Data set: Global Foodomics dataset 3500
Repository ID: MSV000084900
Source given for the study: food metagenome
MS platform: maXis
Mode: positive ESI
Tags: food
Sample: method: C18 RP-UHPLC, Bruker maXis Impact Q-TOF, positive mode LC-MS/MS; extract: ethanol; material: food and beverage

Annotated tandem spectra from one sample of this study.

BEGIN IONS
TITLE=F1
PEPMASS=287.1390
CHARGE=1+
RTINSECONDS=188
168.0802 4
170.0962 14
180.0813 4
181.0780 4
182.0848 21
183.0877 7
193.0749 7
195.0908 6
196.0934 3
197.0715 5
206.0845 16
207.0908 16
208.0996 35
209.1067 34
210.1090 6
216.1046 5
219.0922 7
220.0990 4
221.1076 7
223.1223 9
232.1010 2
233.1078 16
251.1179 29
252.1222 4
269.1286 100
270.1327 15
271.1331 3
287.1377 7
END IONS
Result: Likely formula C16H18N2O3 ([M+H]+, ion C16H19N2O3+).
Assigned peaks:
  287.1377: precursor
  269.1286: C16H17N2O2+ (H2O lost)
  251.1179: C16H15N2O+ (2 H2O lost)
  233.1078: C16H13N2+ (3 H2O lost)
  223.1223: C15H15N2+ (CH2O2 + H2O lost)
  221.1076: C15H13N2+ (CH6O3 lost)
  219.0922: C15H11N2+ (CH8O3 lost)
  209.1067: C14H13N2+ (C2H6O3 lost)
  208.0996: C14H12N2+•
  207.0908: C14H11N2+ (C2H8O3 lost)
  206.0845: C14H10N2+•
  197.0715: C12H9N2O+ (C4H10O2 lost)
  195.0908: C13H11N2+ (C3H8O3 lost)
  180.0813: C13H10N+
  170.0962: C12H12N+
Candidates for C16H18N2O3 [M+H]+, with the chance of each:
  5-(9H-pyrido[3,4-b]indol-1-yl)pentane-1,2,5-triol, OCC(O)CCC(O)c1nccc2c1[nH]c1ccccc12 (in silico) 7%
  CC(C(O)CO)C(O)c1nccc2c1[nH]c1ccccc12 (in silico) 5%
  OCC(O)C(O)CCc1nccc2c1[nH]c1ccccc12 (in silico) 3%
  other 85%

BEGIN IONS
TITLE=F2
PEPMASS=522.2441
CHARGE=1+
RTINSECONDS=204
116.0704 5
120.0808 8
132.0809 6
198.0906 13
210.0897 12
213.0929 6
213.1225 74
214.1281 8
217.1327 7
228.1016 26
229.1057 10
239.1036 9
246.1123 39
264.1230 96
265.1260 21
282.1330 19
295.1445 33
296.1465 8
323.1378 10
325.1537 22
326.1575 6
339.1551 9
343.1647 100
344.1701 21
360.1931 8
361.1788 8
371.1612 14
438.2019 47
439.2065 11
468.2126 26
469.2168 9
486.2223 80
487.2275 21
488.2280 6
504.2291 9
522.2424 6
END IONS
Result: Likely formula C25H35N3O9 ([M+H]+, ion C25H36N3O9+). Likely class: Carboxylic acids and derivatives.
Assigned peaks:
  522.2424: precursor
  486.2223: C25H32N3O7+ (2 H2O lost)
  468.2126: C25H30N3O6+ (3 H2O lost)
  438.2019: C24H28N3O5+ (CH8O4 lost)
  371.1612: C20H23N2O5+
  361.1788: C24H25O3+
  343.1647: C19H23N2O4+
  339.1551: C16H23N2O6+
  325.1537: C19H21N2O3+
  295.1445: C18H19N2O2+
  282.1330: C14H20NO5+
  264.1230: C14H18NO4+
  246.1123: C14H16NO3+
  228.1016: C14H14NO2+
  217.1327: C13H17N2O+
  213.1225: C10H17N2O3+
  198.0906: C13H12NO+
  132.0809: C9H10N+
  120.0808: C8H10N+
  116.0704: C5H10NO2+
Candidates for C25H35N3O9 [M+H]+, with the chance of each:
  O=C(CNC(Cc1ccccc1)C(=O)N1CCCC1C(=O)N1CCCC1C(=O)O)C(O)C(O)C(O)CO (in silico) 14%
  O=C(O)C1CCCN1C(=O)C1CCCN1C(=O)C(Cc1ccccc1)NCC1(O)OC(CO)C(O)C1O (in silico) 4%
  other 82%

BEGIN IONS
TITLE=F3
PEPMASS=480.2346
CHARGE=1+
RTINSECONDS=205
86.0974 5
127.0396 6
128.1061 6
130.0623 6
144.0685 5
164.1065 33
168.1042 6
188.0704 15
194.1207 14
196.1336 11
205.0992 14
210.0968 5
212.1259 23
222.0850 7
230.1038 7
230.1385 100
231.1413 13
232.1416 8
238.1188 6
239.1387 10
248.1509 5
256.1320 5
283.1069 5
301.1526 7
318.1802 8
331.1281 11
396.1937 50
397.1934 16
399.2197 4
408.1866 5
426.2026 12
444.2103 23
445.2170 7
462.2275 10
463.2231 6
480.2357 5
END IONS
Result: Likely formula C23H33N3O8 ([M+H]+, ion C23H34N3O8+).
Assigned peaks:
  480.2357: precursor
  426.2026: C23H28N3O5+ (3 H2O lost)
  331.1281: C17H19N2O5+
  318.1802: C17H24N3O3+
  256.1320: C16H18NO2+
  239.1387: C12H19N2O3+
  238.1188: C11H16N3O3+
  230.1385: C11H20NO4+
  210.0968: C7H16NO6+
  196.1336: C11H18NO2+
  188.0704: C11H10NO2+
  164.1065: C10H14NO+
  128.1061: C7H14NO+
  127.0396: C6H7O3+
Candidates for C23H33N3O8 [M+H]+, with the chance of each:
  CC(C)CC(NCC(=O)C(O)C(O)C(O)CO)C(=O)NC(Cc1c[nH]c2ccccc12)C(=O)O (in silico) 15%
  CCC(C)C(NCC(=O)C(O)C(O)C(O)CO)C(=O)NC(Cc1c[nH]c2ccccc12)C(=O)O (in silico) 4%
  other 81%

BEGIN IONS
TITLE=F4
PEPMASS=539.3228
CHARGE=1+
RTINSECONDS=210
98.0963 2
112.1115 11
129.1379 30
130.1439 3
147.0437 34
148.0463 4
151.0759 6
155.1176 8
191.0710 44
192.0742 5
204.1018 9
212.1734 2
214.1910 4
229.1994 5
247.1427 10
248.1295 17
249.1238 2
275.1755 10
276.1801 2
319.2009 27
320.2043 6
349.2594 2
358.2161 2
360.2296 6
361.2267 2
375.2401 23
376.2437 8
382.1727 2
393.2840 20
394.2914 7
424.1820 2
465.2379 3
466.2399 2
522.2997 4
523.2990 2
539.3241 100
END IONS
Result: Likely formula C30H42N4O5 ([M+H]+, ion C30H43N4O5+).
Assigned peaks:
  539.3241: precursor
  465.2379: C27H33N2O5+ (C3H10N2 lost)
  358.2161: C25H28NO+
  349.2594: C19H33N4O2+
  319.2009: C18H27N2O3+
  275.1755: C16H23N2O2+
  249.1238: C13H17N2O3+
  214.1910: C11H24N3O+
  204.1018: C12H14NO2+
  191.0710: C11H11O3+
  155.1176: C8H15N2O+
  151.0759: C9H11O2+
  147.0437: C9H7O2+
  129.1379: C7H17N2+
  112.1115: C7H14N+
  98.0963: C6H12N+
Candidates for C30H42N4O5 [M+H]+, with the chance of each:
  COc1ccc(C=CC(=O)N2CCCCNCCCNC(c3ccc(O)cc3)CC(=O)NCCC2)cc1OC (in silico) 13%
  other 87%

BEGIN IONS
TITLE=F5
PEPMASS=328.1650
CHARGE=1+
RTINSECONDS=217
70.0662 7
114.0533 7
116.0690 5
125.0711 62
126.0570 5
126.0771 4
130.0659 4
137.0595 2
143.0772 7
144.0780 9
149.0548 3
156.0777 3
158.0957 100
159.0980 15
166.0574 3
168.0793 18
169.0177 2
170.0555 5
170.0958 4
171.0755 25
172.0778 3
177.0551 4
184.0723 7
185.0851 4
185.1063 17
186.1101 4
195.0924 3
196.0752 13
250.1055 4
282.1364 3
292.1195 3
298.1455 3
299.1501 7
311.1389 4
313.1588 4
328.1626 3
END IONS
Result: Likely formula C18H21N3O3 ([M+H]+, ion C18H22N3O3+).
Assigned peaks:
  328.1626: precursor
  311.1389: C18H19N2O3+ (NH3 lost)
  196.0752: C13H10NO+
  185.1063: C12H13N2+
  184.0723: C7H10N3O3+
  177.0551: C10H9O3+
  171.0755: C7H11N2O3+
  170.0958: C12H12N+
  170.0555: C6H8N3O3+
  158.0957: C11H12N+
  130.0659: C9H8N+
  125.0711: C6H9N2O+
Candidates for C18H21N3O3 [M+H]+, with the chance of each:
  CC1NC(C(=O)N2CCCC2C(=O)O)Cc2c1[nH]c1ccccc21 (in silico) 17%
  other 83%

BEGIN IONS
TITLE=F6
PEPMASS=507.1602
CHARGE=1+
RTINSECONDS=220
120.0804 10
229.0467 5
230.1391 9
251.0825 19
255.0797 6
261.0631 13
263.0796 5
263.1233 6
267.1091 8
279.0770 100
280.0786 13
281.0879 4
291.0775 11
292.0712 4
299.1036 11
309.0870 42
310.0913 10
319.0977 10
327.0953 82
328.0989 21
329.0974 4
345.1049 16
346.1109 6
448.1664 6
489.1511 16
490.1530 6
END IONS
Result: Likely formula C23H26N2O11 ([M+H]+, ion C23H27N2O11+).
Assigned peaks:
  489.1511: C23H25N2O10+ (H2O lost)
  345.1049: C14H19NO9+•
  327.0953: C14H17NO8+•
  319.0977: C8H19N2O11+
  309.0870: C17H13N2O4+
  279.0770: C16H11N2O3+
  263.1233: C10H19N2O6+
  261.0631: C13H11NO5+•
  255.0797: C19H11O+
  230.1391: C11H20NO4+
  120.0804: C8H10N+

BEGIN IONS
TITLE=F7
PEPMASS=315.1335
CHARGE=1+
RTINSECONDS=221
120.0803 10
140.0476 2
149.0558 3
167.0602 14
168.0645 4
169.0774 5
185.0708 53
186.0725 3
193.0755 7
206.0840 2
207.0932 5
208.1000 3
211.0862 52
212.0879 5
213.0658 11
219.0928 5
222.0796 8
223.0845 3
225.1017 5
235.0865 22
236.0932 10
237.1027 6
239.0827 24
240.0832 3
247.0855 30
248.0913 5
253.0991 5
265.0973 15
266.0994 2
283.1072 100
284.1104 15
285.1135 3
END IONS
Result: Likely formula C17H18N2O4 ([M+H]+, ion C17H19N2O4+).
Assigned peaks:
  283.1072: C16H15N2O3+ (CH4O lost)
  265.0973: C16H13N2O2+ (CH6O2 lost)
  247.0855: C16H11N2O+ (CH8O3 lost)
  237.1027: C15H13N2O+ (C2H6O3 lost)
  235.0865: C15H11N2O+ (C2H8O3 lost)
  225.1017: C14H13N2O+ (C3H6O3 lost)
  213.0658: C12H9N2O2+
  211.0862: C13H11N2O+
  193.0755: C13H9N2+
  185.0708: C11H9N2O+
  167.0602: C11H7N2+
  120.0803: C8H10N+
Candidates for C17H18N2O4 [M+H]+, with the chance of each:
  COC(CC(=O)c1nccc2c1[nH]c1ccccc12)C(O)CO (in silico) 13%
  other 87%

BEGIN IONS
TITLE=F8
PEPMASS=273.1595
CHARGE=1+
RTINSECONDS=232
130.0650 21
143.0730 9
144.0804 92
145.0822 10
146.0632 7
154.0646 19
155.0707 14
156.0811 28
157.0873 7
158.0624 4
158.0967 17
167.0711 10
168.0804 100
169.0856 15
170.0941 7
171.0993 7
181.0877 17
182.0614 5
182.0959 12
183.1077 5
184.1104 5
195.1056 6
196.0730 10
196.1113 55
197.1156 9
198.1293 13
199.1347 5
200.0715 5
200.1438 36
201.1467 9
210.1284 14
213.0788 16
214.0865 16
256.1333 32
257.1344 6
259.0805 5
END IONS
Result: Likely formula C16H20N2O2 ([M+H]+, ion C16H21N2O2+).
Assigned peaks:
  256.1333: C16H18NO2+ (NH3 lost)
  214.0865: C13H12NO2+ (C3H9N lost)
  213.0788: C13H11NO2+•
  210.1284: C15H16N+ (CH5NO2 lost)
  200.1438: C14H18N+ (C2H3NO2 lost)
  196.1113: C14H14N+ (C2H7NO2 lost)
  182.0959: C13H12N+ (C3H9NO2 lost)
  181.0877: C13H11N+•
  168.0804: C12H10N+
  158.0967: C11H12N+
  156.0811: C11H10N+
  154.0646: C11H8N+
  144.0804: C10H10N+
  130.0650: C9H8N+
Candidates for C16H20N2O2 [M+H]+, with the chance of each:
  CC(C)CC1NC(C(=O)O)Cc2c1[nH]c1ccccc21 25%
  CCCCC1NC(C(=O)O)Cc2c1[nH]c1ccccc21 6%
  CC(C)=CCc1[nH]c2ccccc2c1CC(N)C(=O)O 4%
  other 65%

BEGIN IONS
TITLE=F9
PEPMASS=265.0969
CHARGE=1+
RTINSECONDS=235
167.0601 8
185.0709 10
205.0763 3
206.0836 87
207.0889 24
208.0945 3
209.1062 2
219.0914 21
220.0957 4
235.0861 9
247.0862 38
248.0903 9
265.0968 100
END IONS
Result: The ion is C16H13N2O2+.
Assigned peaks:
  265.0968: precursor
  247.0862: C16H11N2O+ (H2O lost)
  235.0861: C15H11N2O+ (CH2O lost)
  219.0914: C15H11N2+ (CH2O2 lost)
  206.0836: C14H10N2+•
  185.0709: C11H9N2O+ (C5H4O lost)
  167.0601: C11H7N2+ (C5H6O2 lost)

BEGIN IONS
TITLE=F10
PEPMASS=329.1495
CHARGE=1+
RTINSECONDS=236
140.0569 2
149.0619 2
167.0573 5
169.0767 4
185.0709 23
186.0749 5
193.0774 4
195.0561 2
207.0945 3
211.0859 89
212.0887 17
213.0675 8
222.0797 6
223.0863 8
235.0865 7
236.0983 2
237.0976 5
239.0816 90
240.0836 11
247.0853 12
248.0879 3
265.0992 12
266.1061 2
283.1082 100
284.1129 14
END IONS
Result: Likely formula C18H20N2O4 ([M+H]+, ion C18H21N2O4+).
Assigned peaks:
  283.1082: C16H15N2O3+ (C2H6O lost)
  239.0816: C14H11N2O2+ (C4H10O2 lost)
  235.0865: C15H11N2O+ (C3H10O3 lost)
  223.0863: C14H11N2O+
  211.0859: C13H11N2O+
  185.0709: C11H9N2O+
  169.0767: C11H9N2+
Candidates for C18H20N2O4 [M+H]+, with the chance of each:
  CCOC(CC(=O)c1nccc2c1[nH]c1ccccc12)C(O)CO (in silico) 12%
  other 88%

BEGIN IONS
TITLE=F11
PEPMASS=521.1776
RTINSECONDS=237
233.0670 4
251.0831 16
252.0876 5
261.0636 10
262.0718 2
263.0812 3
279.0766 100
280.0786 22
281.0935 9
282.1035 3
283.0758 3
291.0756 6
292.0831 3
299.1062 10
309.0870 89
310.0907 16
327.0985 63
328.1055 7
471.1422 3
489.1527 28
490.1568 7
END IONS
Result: No annotation.

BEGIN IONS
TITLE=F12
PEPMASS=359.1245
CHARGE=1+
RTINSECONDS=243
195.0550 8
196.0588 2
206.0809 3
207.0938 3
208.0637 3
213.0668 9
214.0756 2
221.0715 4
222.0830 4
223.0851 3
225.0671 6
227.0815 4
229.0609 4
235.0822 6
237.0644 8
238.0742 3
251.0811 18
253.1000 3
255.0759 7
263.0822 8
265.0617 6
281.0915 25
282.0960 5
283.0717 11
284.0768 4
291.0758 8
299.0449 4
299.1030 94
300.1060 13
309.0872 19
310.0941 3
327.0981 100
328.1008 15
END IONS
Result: Likely formula C18H18N2O6 ([M+H]+, ion C18H19N2O6+).
Assigned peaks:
  327.0981: C17H15N2O5+ (CH4O lost)
  309.0872: C17H13N2O4+ (CH6O2 lost)
  299.1030: C16H15N2O4+ (C2H4O2 lost)
  291.0758: C17H11N2O3+ (CH8O3 lost)
  283.0717: C15H11N2O4+ (C3H8O2 lost)
  281.0915: C16H13N2O3+ (C2H6O3 lost)
  263.0822: C16H11N2O2+ (C2H8O4 lost)
  255.0759: C14H11N2O3+
  251.0811: C15H11N2O2+
  195.0550: C12H7N2O+

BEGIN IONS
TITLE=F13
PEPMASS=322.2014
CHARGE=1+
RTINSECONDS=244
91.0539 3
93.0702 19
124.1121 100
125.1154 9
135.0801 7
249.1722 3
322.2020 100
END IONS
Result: Likely formula C18H27NO4 ([M+H]+, ion C18H28NO4+).
Assigned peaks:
  322.2020: precursor
  135.0801: C9H11O+
  124.1121: C8H14N+
  93.0702: C7H9+

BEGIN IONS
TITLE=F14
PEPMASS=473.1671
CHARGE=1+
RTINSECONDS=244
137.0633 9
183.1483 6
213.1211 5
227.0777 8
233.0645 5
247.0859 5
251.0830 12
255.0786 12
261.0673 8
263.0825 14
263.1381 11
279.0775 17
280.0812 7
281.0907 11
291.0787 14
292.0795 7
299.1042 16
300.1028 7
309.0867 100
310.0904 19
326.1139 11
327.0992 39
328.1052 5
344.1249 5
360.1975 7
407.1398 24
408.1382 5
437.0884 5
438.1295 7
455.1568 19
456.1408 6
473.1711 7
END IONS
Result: Likely formula C22H24N4O8 ([M+H]+, ion C22H25N4O8+).
Assigned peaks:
  473.1711: precursor
  456.1408: C22H22N3O8+ (NH3 lost)
  455.1568: C22H23N4O7+ (H2O lost)
  438.1295: C22H20N3O7+ (H2O + NH3 lost)
  327.0992: C20H13N3O2+•
  326.1139: C17H16N3O4+
  309.0867: C17H13N2O4+
  300.1028: C20H14NO2+
  299.1042: C19H13N3O+•
  263.1381: C14H19N2O3+
  255.0786: C17H9N3+•
  247.0859: C16H11N2O+
  227.0777: C8H11N4O4+
  183.1483: C10H19N2O+

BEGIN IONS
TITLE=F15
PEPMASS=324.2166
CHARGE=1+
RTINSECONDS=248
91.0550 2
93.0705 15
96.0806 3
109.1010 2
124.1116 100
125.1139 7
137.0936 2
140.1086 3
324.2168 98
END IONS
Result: Likely formula C18H29NO4 ([M+H]+, ion C18H30NO4+).
Assigned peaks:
  324.2168: precursor
  124.1116: C8H14N+
  93.0705: C7H9+
Candidates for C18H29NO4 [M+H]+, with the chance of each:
  CN1C2CCC1CC(OC(=O)C1C(O)C(O)C3CC1C3(C)C)C2 24%
  other 76%

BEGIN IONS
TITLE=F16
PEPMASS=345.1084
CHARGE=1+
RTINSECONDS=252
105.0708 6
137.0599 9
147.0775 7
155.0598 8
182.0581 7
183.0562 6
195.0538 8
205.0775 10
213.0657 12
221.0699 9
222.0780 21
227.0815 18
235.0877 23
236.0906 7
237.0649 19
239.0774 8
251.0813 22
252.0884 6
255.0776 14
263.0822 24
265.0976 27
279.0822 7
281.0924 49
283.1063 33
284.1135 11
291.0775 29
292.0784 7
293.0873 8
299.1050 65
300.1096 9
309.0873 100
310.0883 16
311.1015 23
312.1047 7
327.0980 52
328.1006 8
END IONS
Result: Likely formula C17H16N2O6 ([M+H]+, ion C17H17N2O6+). Likely class: Harmala alkaloids.
Assigned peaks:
  327.0980: C17H15N2O5+ (H2O lost)
  309.0873: C17H13N2O4+ (2 H2O lost)
  281.0924: C16H13N2O3+ (CH2O2 + H2O lost)
  265.0976: C16H13N2O2+ (CH4O4 lost)
  263.0822: C16H11N2O2+ (CH6O4 lost)
  251.0813: C15H11N2O2+ (C2H6O4 lost)
  237.0649: C14H9N2O2+
  227.0815: C13H11N2O2+
  222.0780: C14H10N2O+•
  221.0699: C14H9N2O+
  213.0657: C12H9N2O2+
  155.0598: C10H7N2+
  137.0599: C8H9O2+
  105.0708: C8H9+

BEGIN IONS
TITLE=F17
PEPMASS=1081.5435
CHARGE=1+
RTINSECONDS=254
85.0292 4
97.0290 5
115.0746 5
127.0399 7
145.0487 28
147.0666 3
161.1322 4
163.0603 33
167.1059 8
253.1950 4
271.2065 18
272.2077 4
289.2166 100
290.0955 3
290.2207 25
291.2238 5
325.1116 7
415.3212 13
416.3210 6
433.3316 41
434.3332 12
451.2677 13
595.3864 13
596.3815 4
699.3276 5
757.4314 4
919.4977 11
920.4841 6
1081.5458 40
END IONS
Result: Level 3: related to the [M+H-H2O]+ ion of Tomatoside A, CC(CCC1(O)OC2CC3C4CCC5CC(OC6OC(CO)C(OC7OC(CO)C(O)C(O)C7OC7OC(CO)C(O)C(O)C7O)C(O)C6O)CCC5(C)C4CCC3(C)C2C1C)COC1OC(CO)C(O)C(O)C1O, with +O (+15.9949 Da). 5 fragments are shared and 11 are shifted. That gives C51H85O24+. The scaffold is a hypothesis.
Assigned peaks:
  1081.5458: precursor
  451.2677: C25H39O7+
  433.3316: C27H45O4+
  325.1116: C12H21O10+
  289.2166: C19H29O2+
  271.2065: C19H27O+
  167.1059: C10H15O2+
  163.0603: C6H11O5+
  145.0487: C6H9O4+
  115.0746: C6H11O2+

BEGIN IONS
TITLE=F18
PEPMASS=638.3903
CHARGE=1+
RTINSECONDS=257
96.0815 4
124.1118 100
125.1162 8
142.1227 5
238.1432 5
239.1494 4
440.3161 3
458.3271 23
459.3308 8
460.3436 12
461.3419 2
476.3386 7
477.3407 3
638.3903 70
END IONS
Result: Precursor ion composition C34H56NO10+; no structure assigned.
Assigned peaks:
  638.3903: precursor
  460.3436: C28H46NO4+
  458.3271: C28H44NO4+
  239.1494: C10H23O6+
  238.1432: C13H20NO3+
  142.1227: C8H16NO+
  124.1118: C8H14N+
